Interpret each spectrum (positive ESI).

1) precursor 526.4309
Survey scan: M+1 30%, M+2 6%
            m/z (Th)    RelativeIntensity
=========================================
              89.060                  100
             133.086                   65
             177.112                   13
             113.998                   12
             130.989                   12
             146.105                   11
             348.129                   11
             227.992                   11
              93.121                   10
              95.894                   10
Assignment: C27H60NO8+; most likely C27H56O8 as [M+NH4]+. No structure assigned. Estimated probability 0.91. Observed at 1.4 min. Collision energy 30.
Structure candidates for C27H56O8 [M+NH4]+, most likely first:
CCCCCCCCCCCCCOCCOCCOCCOCCOCCOCCOCCO 19%
CCCCCCCCCCCC(C)OCCOCCOCCOCCOCCOCCOCCO (in silico) 10%
none of these 71%

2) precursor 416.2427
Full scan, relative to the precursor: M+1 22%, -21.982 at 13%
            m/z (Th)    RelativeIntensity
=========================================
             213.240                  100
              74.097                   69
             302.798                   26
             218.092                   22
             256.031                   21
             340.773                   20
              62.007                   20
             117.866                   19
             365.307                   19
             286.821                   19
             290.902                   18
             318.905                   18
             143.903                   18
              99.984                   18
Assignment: Unassigned. Observed at 1.4 min. Collision energy 30.

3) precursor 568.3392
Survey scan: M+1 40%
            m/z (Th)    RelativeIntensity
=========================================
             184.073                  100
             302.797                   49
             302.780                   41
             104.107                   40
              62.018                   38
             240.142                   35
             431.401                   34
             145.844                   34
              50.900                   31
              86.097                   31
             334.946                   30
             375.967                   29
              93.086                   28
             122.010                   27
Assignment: Level 3: LPC 22:6 | C30H50NO7P | [M+H]+. The chain is known only by its carbons and double bonds. Observed at 1.9 min. Collision energy 30.
Peak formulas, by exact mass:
86.097: C5H12N+
104.107: C5H14NO+
184.073: C5H15NO4P+

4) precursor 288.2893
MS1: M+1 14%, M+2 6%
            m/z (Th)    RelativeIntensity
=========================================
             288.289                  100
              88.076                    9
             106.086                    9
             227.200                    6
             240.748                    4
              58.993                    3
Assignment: Composition C17H38NO2+; not identified further. Estimated probability 1.00. Observed at 1.3 min. Collision energy 30.
Structure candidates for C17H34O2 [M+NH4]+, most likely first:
Methyl hexadecanoate, CCCCCCCCCCCCCCCC(=O)OC 26%
FA 17:0, CCCCCCCCCCCCCCCCC(=O)O 17%
none of these 57%
Peak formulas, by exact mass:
88.076: C4H10NO+
106.086: C4H12NO2+
288.289: precursor

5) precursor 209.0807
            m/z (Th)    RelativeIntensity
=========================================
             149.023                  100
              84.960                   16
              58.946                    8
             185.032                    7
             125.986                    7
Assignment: Composition C11H13O4+; not identified further. Estimated probability 0.95. Observed at 1.7 min. Collision energy 30.
Structure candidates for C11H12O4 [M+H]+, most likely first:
2-propoxycarbonylbenzoic acid, CCCOC(=O)c1ccccc1C(=O)O 14%
none of these 86%
Peak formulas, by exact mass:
149.023: C8H5O3+

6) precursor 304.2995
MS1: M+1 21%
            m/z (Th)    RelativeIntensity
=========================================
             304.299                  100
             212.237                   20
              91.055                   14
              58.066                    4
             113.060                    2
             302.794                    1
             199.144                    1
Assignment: [M]+ of C21H38N: Benzododecinium, CCCCCCCCCCCC[N+](C)(C)Cc1ccccc1, or an isomer much like it. Estimated probability 0.94. Observed at 1.4 min. Collision energy 30.
Structure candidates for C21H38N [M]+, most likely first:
Benzododecinium, CCCCCCCCCCCC[N+](C)(C)Cc1ccccc1 94%
none of these 6%
Peak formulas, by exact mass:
58.066: C3H8N+
91.055: C7H7+
212.237: C14H30N+
304.299: precursor

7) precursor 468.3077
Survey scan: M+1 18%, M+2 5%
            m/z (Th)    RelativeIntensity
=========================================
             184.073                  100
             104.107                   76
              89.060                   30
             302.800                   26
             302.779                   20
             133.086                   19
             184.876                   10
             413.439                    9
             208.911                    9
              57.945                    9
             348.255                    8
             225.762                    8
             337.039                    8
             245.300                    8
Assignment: [M+H]+ of LPC 14:0, C22H46NO7P (rule-based lipid annotation). Observed at 1.8 min. Collision energy 30.
Peak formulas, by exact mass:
89.060: C4H9O2+
104.107: C5H14NO+
133.086: C6H13O3+
184.073: C5H15NO4P+

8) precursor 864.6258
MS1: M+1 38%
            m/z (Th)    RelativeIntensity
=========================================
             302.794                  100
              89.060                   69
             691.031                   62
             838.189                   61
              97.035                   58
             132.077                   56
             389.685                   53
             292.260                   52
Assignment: Not annotated. Observed at 1.7 min. Collision energy 30.

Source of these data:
Instrument: Thermo Q Exactive HF-X Orbitrap
Method: data-dependent MS2, positive mode
Run type: pooled QC
Sample: chromatography: Reversed phase; Thermo Accucore C30 (150 x 2.1mm,2.6um); material: Hep3B Cells
Project: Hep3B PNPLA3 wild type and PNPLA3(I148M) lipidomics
